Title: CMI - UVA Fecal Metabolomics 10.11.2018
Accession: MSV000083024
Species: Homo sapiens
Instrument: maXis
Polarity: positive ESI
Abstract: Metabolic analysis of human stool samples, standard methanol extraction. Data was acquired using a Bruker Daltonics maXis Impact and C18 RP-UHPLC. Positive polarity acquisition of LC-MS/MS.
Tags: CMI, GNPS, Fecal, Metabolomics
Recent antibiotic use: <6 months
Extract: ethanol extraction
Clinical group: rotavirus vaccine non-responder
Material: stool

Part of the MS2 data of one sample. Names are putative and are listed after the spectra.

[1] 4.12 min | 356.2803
83.0853	2	C6H11+
85.0281	37	C4H5O2+
97.0998	3
111.1152	3
144.1010	2
157.0497	3	C7H9O4+
195.1754	3	C13H23O+
297.2070	11	C17H29O4+ loss of C3H9N
298.2115	3
356.2811	100	C20H38NO4+ precursor
[2] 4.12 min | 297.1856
79.0538	25	C6H7+
81.0699	37	C6H9+
85.0283	100	C4H5O2+
91.0542	22	C7H7+
93.0693	22	C7H9+
95.0855	24	C7H11+
105.0702	18	C8H9+
121.1004	18	C9H13+
144.1026	29
162.1134	25
[3] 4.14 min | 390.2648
85.0280	100	C4H5O2+
91.0540	10	C7H7+
117.0690	5	C9H9+
131.0863	6	C10H11+
157.0494	5	C7H9O4+
183.0664	5	C9H11O4+
201.1664	5
331.1910	24	C20H27O4+ loss of C3H9N
388.3077	11
390.2649	81	C23H36NO4+ precursor

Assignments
1 (356.2803): [M+H]+ of CAR 13:1, C20H37NO4 (rule-based lipid annotation).
2 (297.1856): The ion is C20H25O2+.
3 (390.2648): The ion is C23H36NO4+. Likely class: Fatty Acyls. Confidence 1.00.
